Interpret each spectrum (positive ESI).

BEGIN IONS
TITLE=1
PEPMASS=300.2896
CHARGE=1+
81.0704 20 C6H9+
83.0861 31 C6H11+
95.0860 24 C7H11+
97.0653 10 C6H9O+
97.1016 31 C7H13+
100.0761 12 C5H10NO+
107.0859 10 C8H11+ (loss of C10H27NO2)
109.1015 16 C8H13+ (loss of C10H25NO2)
111.0808 11 C7H11O+ (loss of C11H27NO)
111.1171 16 C8H15+ (loss of C10H23NO2)
114.0916 13 C6H12NO+ (loss of C12H26O)
121.1014 17 C9H13+ (loss of C9H25NO2)
135.1169 21 C10H15+ (loss of C8H23NO2)
149.1325 15 C11H17+ (loss of C7H21NO2)
163.1481 10 C12H19+ (loss of C6H19NO2)
247.2420 31 C18H31+ (loss of 2 H2O + NH3)
265.2524 30 C18H33O+ (loss of H2O + NH3)
282.2790 100 C18H36NO+ (loss of H2O)
END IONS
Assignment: The ion is C18H38NO2+. RT = 613 s

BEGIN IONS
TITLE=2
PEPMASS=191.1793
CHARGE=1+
79.0549 6 C6H7+ (loss of C8H16)
83.0862 16 C6H11+ (loss of C8H12)
91.0547 18 C7H7+ (loss of C7H16)
93.0704 25 C7H9+ (loss of C7H14)
95.0860 6 C7H11+ (loss of C7H12)
105.0703 14 C8H9+ (loss of C6H14)
107.0859 55 C8H11+ (loss of C6H12)
109.0652 4
109.1015 6 C8H13+ (loss of C6H10)
117.0702 3
119.0858 31 C9H11+ (loss of C5H12)
120.0938 5
121.1014 35 C9H13+ (loss of C5H10)
133.1013 11 C10H13+ (loss of C4H10)
135.1169 100 C10H15+ (loss of C4H8)
137.0962 5
149.1326 13 C11H17+ (loss of C3H6)
191.1795 20 precursor
END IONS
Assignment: The ion is C14H23+. Possibly formed in the source. RT = 580 s

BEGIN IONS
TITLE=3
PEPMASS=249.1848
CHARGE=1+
81.0705 32 C6H9+ (loss of C10H16O2)
93.0704 30 C7H9+ (loss of C9H16O2)
95.0861 47 C7H11+ (loss of C9H14O2)
105.0339 100 C7H5O+ (loss of C9H20O)
107.0858 33 C8H11+ (loss of C8H14O2)
109.1019 32 C8H13+ (loss of C8H12O2)
119.0858 62 C9H11+ (loss of C7H14O2)
121.1014 34 C9H13+ (loss of C7H12O2)
133.1013 40 C10H13+ (loss of C6H12O2)
135.1165 30 C10H15+ (loss of C6H10O2)
147.0806 69 C10H11O+ (loss of C6H14O)
147.1165 33 C11H15+ (loss of C5H10O2)
175.0578 38
175.0755 51
193.0857 30
231.1382 49
231.1734 35
249.1846 82 precursor
END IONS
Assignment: The ion is C16H25O2+. RT = 570 s

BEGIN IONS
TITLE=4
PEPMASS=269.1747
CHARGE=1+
81.0717 9
95.0872 20
107.0859 10 C8H11+ (loss of C7H14O4)
109.1015 28 C8H13+ (loss of C7H12O4)
121.1014 11 C9H13+ (loss of C6H12O4)
135.0806 13 C9H11O+ (loss of C6H14O3)
135.1169 11 C10H15+ (loss of C5H10O4)
137.0961 11 C9H13O+ (loss of C6H12O3)
139.0753 13 C8H11O2+ (loss of C7H14O2)
149.1325 20 C11H17+ (loss of C4H8O4)
151.1481 13 C11H19+ (loss of C4H6O4)
167.1430 9 C11H19O+ (loss of C4H6O3)
175.1481 10 C13H19+ (loss of C2H6O4)
193.1587 10 C13H21O+ (loss of C2H4O3)
195.1380 100 C12H19O2+ (loss of C3H6O2)
215.1795 12
251.2005 38
269.1723 16 precursor
END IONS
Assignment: The ion is C15H25O4+. RT = 587 s

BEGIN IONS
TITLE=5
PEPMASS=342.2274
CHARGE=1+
95.0861 6 C7H11+
107.0860 8 C8H11+
121.1012 6 C9H13+
149.0962 30 C10H13O+ (loss of C8H19NO4)
191.1066 18
201.1638 15 C15H21+ (loss of C3H11NO5)
215.1432 8 C15H19O+ (loss of C3H13NO4)
219.1016 8
229.1588 44 C16H21O+ (loss of C2H11NO4)
233.1170 6
247.1692 28 C16H23O2+ (loss of C2H9NO3)
257.1537 20 C17H21O2+ (loss of CH11NO3)
275.1641 79 C17H23O3+ (loss of CH9NO2)
279.1954 100 C17H27O3+ (loss of CH5NO2)
293.1746 48 C17H25O4+ (loss of CH7NO)
307.2271 6
311.1852 17 C17H27O5+ (loss of CH5N)
325.2012 37 C18H29O5+ (loss of NH3)
END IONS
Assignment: The ion is C18H32NO5+. RT = 600 s

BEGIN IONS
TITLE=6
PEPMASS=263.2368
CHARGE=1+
81.0705 82 C6H9+ (loss of C12H22O)
91.0548 20 C7H7+ (loss of C11H24O)
93.0702 25 C7H9+ (loss of C11H22O)
95.0860 82 C7H11+ (loss of C11H20O)
107.0859 27 C8H11+ (loss of C10H20O)
109.1015 66 C8H13+ (loss of C10H18O)
119.0857 22 C9H11+ (loss of C9H20O)
121.1015 29 C9H13+ (loss of C9H18O)
123.1172 26 C9H15+ (loss of C9H16O)
133.1014 36 C10H13+ (loss of C8H18O)
135.1172 26 C10H15+ (loss of C8H16O)
147.1169 24 C11H15+ (loss of C7H16O)
149.1319 20 C11H17+ (loss of C7H14O)
161.1326 25 C12H17+ (loss of C6H14O)
235.1119 47
235.1483 23
245.2263 45 C18H29+ (loss of H2O)
263.2372 100 precursor
END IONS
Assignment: The ion is C18H31O+. RT = 609 s

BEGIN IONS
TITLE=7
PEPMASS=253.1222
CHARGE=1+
81.0704 6 C6H9+ (loss of C11H8O2)
95.0861 9 C7H11+ (loss of C10H6O2)
98.9846 11
105.0338 5 C7H5O+ (loss of C10H12O)
107.0859 5 C8H11+ (loss of C9H6O2)
109.1017 8
119.0859 6 C9H11+ (loss of C8H6O2)
121.1015 7 C9H13+ (loss of C8H4O2)
123.1172 5
135.1169 7
155.0854 11 C12H11+ (loss of C5H6O2)
175.0754 84 C11H11O2+ (loss of C6H6)
193.1010 6 C15H13+ (loss of C2H4O2)
197.1327 5 C15H17+ (loss of C2O2)
207.0807 12 C15H11O+ (loss of C2H6O)
211.1483 9
235.1118 100 C17H15O+ (loss of H2O)
253.1222 68 precursor
END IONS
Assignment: Likely formula C17H16O2 ([M+H]+, ion C17H17O2+). RT = 588 s

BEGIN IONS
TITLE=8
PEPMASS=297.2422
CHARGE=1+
81.0705 29 C6H9+
83.0861 31 C6H11+
93.0704 33 C7H9+
95.0860 45 C7H11+
107.0859 50 C8H11+ (loss of C10H22O3)
109.1015 48 C8H13+ (loss of C10H20O3)
111.0807 69 C7H11O+ (loss of C11H22O2)
121.1014 42 C9H13+ (loss of C9H20O3)
125.0963 22 C8H13O+ (loss of C10H20O2)
129.0911 18 C7H13O2+ (loss of C11H20O)
135.1169 100 C10H15+ (loss of C8H18O3)
149.1325 21 C11H17+ (loss of C7H16O3)
153.0910 16 C9H13O2+ (loss of C9H20O)
191.1795 27 C14H23+ (loss of C4H10O3)
209.1899 28 C14H25O+ (loss of C4H8O2)
261.1854 22
279.2321 22 C18H31O2+ (loss of H2O)
297.2423 48 precursor
END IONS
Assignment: The ion is C18H33O3+. RT = 577 s

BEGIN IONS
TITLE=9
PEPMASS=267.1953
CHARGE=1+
81.0705 72 C6H9+ (loss of C10H18O3)
83.0861 38 C6H11+ (loss of C10H16O3)
91.0548 39 C7H7+ (loss of C9H20O3)
93.0704 68 C7H9+ (loss of C9H18O3)
95.0861 97 C7H11+ (loss of C9H16O3)
105.0703 41 C8H9+ (loss of C8H18O3)
107.0859 64 C8H11+ (loss of C8H16O3)
109.1016 69 C8H13+ (loss of C8H14O3)
119.0858 51 C9H11+ (loss of C7H16O3)
121.1015 100 C9H13+ (loss of C7H14O3)
133.1012 63 C10H13+ (loss of C6H14O3)
135.1169 53 C10H15+ (loss of C6H12O3)
147.1169 75 C11H15+ (loss of C5H12O3)
197.0631 43
203.1794 42 C15H23+ (loss of CH2O2 + H2O)
217.1954 37
235.0960 43
249.1850 69 C16H25O2+ (loss of H2O)
END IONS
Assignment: The ion is C16H27O3+. RT = 584 s

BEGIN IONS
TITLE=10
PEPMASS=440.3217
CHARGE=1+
85.1017 21 C6H13+
87.0446 19 C4H7O2+
89.0602 63 C4H9O2+
103.0394 100 C4H7O3+
103.0758 26 C5H11O2+
115.1120 32 C7H15O+
117.0913 35 C6H13O2+
131.0704 10 C6H11O3+
133.0860 19 C6H13O3+
147.0651 9 C6H11O4+
147.1016 24 C7H15O3+
163.0965 5 C7H15O4+
173.1537 73 C10H21O2+
177.1123 9 C8H17O4+
215.2007 12 C13H27O2+
251.1486 7 C11H23O6+ (loss of C10H23NO2)
297.1540 11 C12H25O8+ (loss of C9H21N)
423.3330 8
END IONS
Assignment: Likely formula C21H42O8 ([M+NH4]+, ion C21H46NO8+). Likely class: Carboxylic acids and derivatives. RT = 602 s.
Ranked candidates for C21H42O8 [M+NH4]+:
  CCCCCCCCCOCCOCCOCCOCCOCCOCC(=O)O (43%)
  not listed (57%)

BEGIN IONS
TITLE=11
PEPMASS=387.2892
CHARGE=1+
81.0705 9 C6H9+
95.0860 10 C7H11+
107.0858 11 C8H11+
115.0756 13 C6H11O2+
119.0858 9 C9H11+
133.1013 9 C10H13+
145.1012 14 C11H13+
159.1169 15 C12H15+
185.1325 9 C14H17+
199.1481 16 C15H19+ (loss of C10H20O3)
209.1327 17 C16H17+ (loss of C9H22O3)
213.1638 16 C16H21+ (loss of C9H18O3)
227.1432 20 C16H19O+ (loss of C9H20O2)
227.1787 12
319.2419 18 C24H31+ (loss of CH8O3)
337.2525 20 C24H33O+ (loss of CH6O2)
369.2788 100 C25H37O2+ (loss of H2O)
387.2919 10 precursor
END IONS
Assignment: The ion is C25H39O3+. Likely class: Steroids and steroid derivatives. RT = 592 s

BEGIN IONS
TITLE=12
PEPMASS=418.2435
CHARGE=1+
81.0705 3
83.0499 7 C5H7O+
95.0859 6 C7H11+
101.0601 19 C5H9O2+
107.0861 3
109.1017 6 C8H13+
111.0444 39 C6H7O2+
119.0860 4 C9H11+
129.0548 53 C6H9O3+
133.1014 4 C10H13+
147.0653 30 C6H11O4+
183.1017 25 C10H15O3+
189.0319 4
201.1122 100 C10H17O4+
255.1597 5 C14H23O4+ (loss of C6H13NO4)
289.0843 5
329.1592 10 C16H25O7+ (loss of C4H11NO)
401.2169 27 C20H33O8+ (loss of NH3)
END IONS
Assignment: The ion is C20H36NO8+. RT = 572 s

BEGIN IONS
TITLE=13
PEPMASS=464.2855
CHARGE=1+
83.0497 10 C5H7O+
97.0653 4 C6H9O+
101.0601 18 C5H9O2+
111.0443 65 C6H7O2+
115.0756 16 C6H11O2+
129.0547 46 C6H9O3+
143.0703 45 C7H11O3+
147.0651 20 C6H11O4+
161.0808 45 C7H13O4+
183.1016 12 C10H15O3+
197.1171 3
201.1121 11 C10H17O4+
215.1277 100 C11H19O4+
229.1433 34 C12H21O4+
287.1851 6 C15H27O5+ (loss of C7H15NO4)
361.1855 3
415.2324 19 C21H35O8+ (loss of CH7NO)
429.2482 21 C22H37O8+ (loss of H2O + NH3)
END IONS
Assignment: Likely formula C22H38O9 ([M+NH4]+, ion C22H42NO9+). RT = 569 s

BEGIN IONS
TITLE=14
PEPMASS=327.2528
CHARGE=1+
81.0704 72 C6H9+
83.0861 31 C6H11+
85.1017 37 C6H13+
91.0547 64 C7H7+
93.0705 48 C7H9+
95.0861 88 C7H11+
97.1016 33 C7H13+
98.9846 56
105.0701 33 C8H9+
107.0859 59 C8H11+
109.1016 100 C8H13+
119.0858 36 C9H11+
121.1014 83 C9H13+
123.1172 46 C9H15+
139.1116 55 C9H15O+ (loss of C10H20O3)
277.2164 61 C18H29O2+ (loss of CH6O2)
291.2016 31
291.2287 33
END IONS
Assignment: Likely formula C19H34O4 ([M+H]+, ion C19H35O4+). RT = 576 s

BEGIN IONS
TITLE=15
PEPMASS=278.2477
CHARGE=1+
81.0705 92 C6H9+ (loss of C12H23NO)
93.0702 30 C7H9+ (loss of C11H23NO)
95.0860 100 C7H11+ (loss of C11H21NO)
107.0859 29 C8H11+ (loss of C10H21NO)
109.1016 49 C8H13+ (loss of C10H19NO)
121.1013 37 C9H13+ (loss of C9H19NO)
123.1169 30 C9H15+ (loss of C9H17NO)
131.0855 18 C10H11+ (loss of C8H21NO)
135.1169 30 C10H15+ (loss of C8H17NO)
137.1328 17 C10H17+ (loss of C8H15NO)
145.1010 20 C11H13+ (loss of C7H19NO)
149.1322 26 C11H17+ (loss of C7H15NO)
163.1479 27 C12H19+ (loss of C6H13NO)
173.1324 21
177.1638 17 C13H21+ (loss of C5H11NO)
243.2105 40 C18H27+ (loss of H2O + NH3)
261.2210 72 C18H29O+ (loss of NH3)
278.2456 22 precursor
END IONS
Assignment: The ion is C18H32NO+. RT = 588 s

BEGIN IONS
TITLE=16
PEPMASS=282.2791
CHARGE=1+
81.0705 42 C6H9+
83.0861 67 C6H11+ (loss of C12H25NO)
93.0704 21 C7H9+ (loss of C11H27NO)
95.0860 54 C7H11+ (loss of C11H25NO)
97.0653 21 C6H9O+ (loss of C12H27N)
97.1017 64 C7H13+ (loss of C11H23NO)
100.0762 23 C5H10NO+ (loss of C13H26)
107.0860 25 C8H11+ (loss of C10H25NO)
109.1015 32 C8H13+ (loss of C10H23NO)
111.0808 20 C7H11O+ (loss of C11H25N)
111.1172 28 C8H15+ (loss of C10H21NO)
114.0916 25 C6H12NO+ (loss of C12H24)
121.1014 32 C9H13+ (loss of C9H23NO)
135.1169 40 C10H15+ (loss of C8H21NO)
149.1326 29 C11H17+ (loss of C7H19NO)
247.2420 46 C18H31+ (loss of H2O + NH3)
265.2527 35 C18H33O+ (loss of NH3)
282.2785 100 precursor
END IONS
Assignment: The ion is C18H36NO+. Likely class: Fatty Acyls. RT = 612 s

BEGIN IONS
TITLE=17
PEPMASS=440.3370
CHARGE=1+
95.0860 3
107.0859 4
115.0756 4 C6H11O2+
133.1012 3
145.1012 4
147.1169 3
159.1169 5 C12H15+
185.1326 3
199.1481 5 C15H19+
209.1328 7 C16H17+
213.1638 8 C16H21+
227.1434 7
227.1787 5
241.1947 3 C18H25+ (loss of C7H21NO5)
319.2422 10
337.2526 15 C24H33O+ (loss of CH13NO4)
369.2789 100 C25H37O2+ (loss of H9NO3)
387.2893 35 C25H39O3+ (loss of 2 H2O + NH3)
END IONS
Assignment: Formula C25H42O5, ion [M+NH4]+. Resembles Cholic Acid, Methyl Ester (COC(=O)CCC(C)C1CCC2C3C(O)CC4CC(O)CCC4(C)C3CC(O)C12C) but not peak for peak; possibly an isomer. Belongs to Lipids and lipid-like molecules > Steroids and steroid derivatives. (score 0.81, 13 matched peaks). RT = 593 s

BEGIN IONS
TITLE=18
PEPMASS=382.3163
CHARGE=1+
81.0705 5 C6H9+
85.0291 10 C4H5O2+
89.0602 7 C4H9O2+
95.0860 7 C7H11+
97.1018 7 C7H13+
101.0967 9 C6H13O+
103.0392 5 C4H7O3+
109.1013 6 C8H13+
115.1120 46 C7H15O+
117.0912 41 C6H13O2+
171.0628 95
172.0661 40
173.0786 17
173.1536 100 C10H21O2+
174.0821 5
175.1333 8 C9H19O3+
231.1955 6
365.2901 22 C19H41O6+ (loss of NH3)
END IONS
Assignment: Likely formula C19H40O6 ([M+NH4]+, ion C19H44NO6+). Likely class: Organooxygen compounds. RT = 582 s

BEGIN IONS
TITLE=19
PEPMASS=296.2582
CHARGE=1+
81.0705 81 C6H9+
83.0861 24 C6H11+
85.1018 16 C6H13+
93.0704 20 C7H9+
95.0860 86 C7H11+
97.1016 13 C7H13+ (loss of C11H21NO2)
107.0858 19 C8H11+ (loss of C10H23NO2)
109.1015 48 C8H13+ (loss of C10H21NO2)
111.0808 23 C7H11O+ (loss of C11H23NO)
121.1014 21 C9H13+ (loss of C9H21NO2)
123.1170 28 C9H15+ (loss of C9H19NO2)
135.1169 19 C10H15+ (loss of C8H19NO2)
147.1169 17 C11H15+ (loss of C7H19NO2)
149.1327 14 C11H17+ (loss of C7H17NO2)
214.1801 13 C12H24NO2+ (loss of C6H10)
261.2218 20 C18H29O+ (loss of H2O + NH3)
279.2318 100 C18H31O2+ (loss of NH3)
296.2592 71 precursor
END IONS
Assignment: The ion is C18H34NO2+. RT = 610 s

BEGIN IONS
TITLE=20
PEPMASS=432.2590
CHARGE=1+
83.0497 6 C5H7O+
101.0601 15 C5H9O2+
111.0444 35 C6H7O2+
119.0859 2
129.0547 36 C6H9O3+
147.0652 24 C6H11O4+
179.1067 5 C11H15O2+
183.1015 8 C10H15O3+
197.1171 3
201.1120 32 C10H17O4+
215.1278 26 C11H19O4+
269.1755 3
287.1856 3
329.1605 2
415.2325 100 C21H35O8+ (loss of NH3)
END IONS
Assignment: Likely formula C21H34O8 ([M+NH4]+, ion C21H38NO8+). RT = 596 s

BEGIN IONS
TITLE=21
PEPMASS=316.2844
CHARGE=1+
81.0705 49 C6H9+
83.0861 36 C6H11+
95.0861 100 C7H11+
97.1015 30 C7H13+
107.0859 45 C8H11+
109.1016 97 C8H13+
111.0806 26 C7H11O+
121.1013 34 C9H13+ (loss of C9H25NO3)
123.1170 38 C9H15+ (loss of C9H23NO3)
133.1012 25 C10H13+ (loss of C8H25NO3)
135.1169 28 C10H15+ (loss of C8H23NO3)
151.1119 64 C10H15O+ (loss of C8H23NO2)
217.1949 34 C16H25+ (loss of C2H13NO3)
235.2054 33 C16H27O+ (loss of C2H11NO2)
253.2168 53 C16H29O2+ (loss of C2H9NO)
263.2013 51
281.2115 75
299.2224 21
END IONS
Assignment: Likely formula C18H34O3 ([M+NH4]+, ion C18H38NO3+). RT = 572 s

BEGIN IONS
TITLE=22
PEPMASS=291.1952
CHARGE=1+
85.1017 11 C6H13+
89.0602 17
95.0860 3
107.0859 3
121.1012 3
133.0863 4
133.1010 3
151.0964 9
233.1541 4 C15H21O2+ (loss of C3H6O)
249.1849 100 C16H25O2+ (loss of C2H2O)
273.1851 3
291.1945 35 precursor
END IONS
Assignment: The ion is C18H27O3+. RT = 607 s

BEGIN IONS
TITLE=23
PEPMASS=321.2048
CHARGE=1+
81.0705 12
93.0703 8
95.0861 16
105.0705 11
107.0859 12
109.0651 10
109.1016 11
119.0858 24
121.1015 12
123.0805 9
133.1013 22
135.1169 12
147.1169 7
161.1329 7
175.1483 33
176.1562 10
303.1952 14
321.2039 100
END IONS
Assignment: No annotation. RT = 571 s

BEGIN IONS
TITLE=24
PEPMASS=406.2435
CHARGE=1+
83.0498 4
111.0444 18 C6H7O2+
115.0757 7 C6H11O2+
129.0547 8 C6H9O3+
143.0703 13 C7H11O3+
161.0810 10 C7H13O4+
229.1435 100 C12H21O4+ (loss of C7H15NO4)
307.0119 2
END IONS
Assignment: Likely formula C19H32O8 ([M+NH4]+, ion C19H36NO8+). RT = 590 s.
Ranked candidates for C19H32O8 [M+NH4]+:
  COC(=O)CCCCC(=O)OCC(C)(C)COC(=O)CCCCC(=O)OC (in silico) (12%)
  not listed (88%)

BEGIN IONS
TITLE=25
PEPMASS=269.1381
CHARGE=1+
95.0861 2
109.1014 2
111.0444 10 C6H7O2+ (loss of C8H14O3)
115.0392 5 C5H7O3+ (loss of C9H14O2)
125.0600 3
153.0546 14 C8H9O3+ (loss of C6H12O2)
163.1117 3
181.0495 5 C9H9O4+ (loss of C5H12O)
181.1223 5 C11H17O2+ (loss of C3H4O3)
191.1066 8 C12H15O2+ (loss of C2H6O3)
209.1172 100 C12H17O3+ (loss of C2H4O2)
219.1015 3
237.1121 39 C13H17O4+ (loss of CH4O)
251.1270 2
251.2003 3
269.1352 2
END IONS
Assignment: The ion is C14H21O5+. RT = 605 s

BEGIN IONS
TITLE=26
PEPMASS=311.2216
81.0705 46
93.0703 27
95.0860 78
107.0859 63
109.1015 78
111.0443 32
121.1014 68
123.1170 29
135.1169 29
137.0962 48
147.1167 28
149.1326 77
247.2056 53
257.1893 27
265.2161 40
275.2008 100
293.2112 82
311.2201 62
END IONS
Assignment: Not annotated. RT = 587 s

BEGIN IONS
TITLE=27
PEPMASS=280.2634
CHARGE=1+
81.0705 97 C6H9+ (loss of C12H25NO)
83.0861 47 C6H11+ (loss of C12H23NO)
93.0704 27 C7H9+ (loss of C11H25NO)
95.0860 100 C7H11+ (loss of C11H23NO)
97.1016 38 C7H13+ (loss of C11H21NO)
107.0858 23 C8H11+ (loss of C10H23NO)
109.1015 68 C8H13+ (loss of C10H21NO)
119.0857 25 C9H11+ (loss of C9H23NO)
121.1013 29 C9H13+ (loss of C9H21NO)
123.1170 34 C9H15+ (loss of C9H19NO)
133.1012 36 C10H13+ (loss of C8H21NO)
147.1168 27 C11H15+ (loss of C7H19NO)
149.0233 23
150.0267 22
161.1324 24
245.2263 61 C18H29+ (loss of H2O + NH3)
263.2368 52 C18H31O+ (loss of NH3)
280.2633 36 precursor
END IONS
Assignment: The ion is C18H34NO+. RT = 608 s

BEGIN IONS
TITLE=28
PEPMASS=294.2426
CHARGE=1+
79.0548 19 C6H7+
81.0704 35 C6H9+
89.0602 24
93.0704 34 C7H9+
95.0859 36 C7H11+ (loss of C11H21NO2)
99.0809 51 C6H11O+ (loss of C12H21NO)
107.0859 21 C8H11+ (loss of C10H21NO2)
119.0858 21 C9H11+ (loss of C9H21NO2)
121.1014 33 C9H13+ (loss of C9H19NO2)
135.1169 39 C10H15+ (loss of C8H17NO2)
151.0967 31
151.1119 37 C10H15O+ (loss of C8H17NO)
161.1324 45 C12H17+ (loss of C6H15NO2)
179.1430 100 C12H19O+ (loss of C6H13NO)
196.1696 41 C12H22NO+ (loss of C6H10O)
259.2055 21 C18H27O+ (loss of H2O + NH3)
277.2159 54 C18H29O2+ (loss of NH3)
294.2455 20 precursor
END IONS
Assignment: The ion is C18H32NO2+. RT = 598 s

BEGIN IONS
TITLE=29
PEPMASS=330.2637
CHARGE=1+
81.0705 18 C6H9+
83.0861 22 C6H11+
95.0860 35 C7H11+
107.0858 15 C8H11+
109.1015 100 C8H13+
121.1013 16 C9H13+
123.1170 40 C9H15+
125.0962 16 C8H13O+
135.1169 21 C10H15+ (loss of C8H21NO4)
137.1324 18 C10H17+ (loss of C8H19NO4)
143.1066 18 C8H15O2+ (loss of C10H21NO2)
149.1324 20 C11H17+ (loss of C7H19NO4)
151.1481 20 C11H19+ (loss of C7H17NO4)
171.1017 16 C9H15O3+ (loss of C9H21NO)
231.2106 33 C17H27+ (loss of CH9NO4)
269.2667 32
295.2265 26 C18H31O3+ (loss of H2O + NH3)
313.2370 18 C18H33O4+ (loss of NH3)
END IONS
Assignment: Likely formula C18H32O4 ([M+NH4]+, ion C18H36NO4+). RT = 578 s

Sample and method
Source given for the study: environmental samples
Instrument: Q Exactive
Material: seawater dissolved organic matter
Setting: reef
Extract: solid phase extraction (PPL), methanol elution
Depth (m): 10
Method: C18 reverse phase, Q Exactive
Data set: DOM samples from Aruba 2019
Keywords: dissolved organic matter
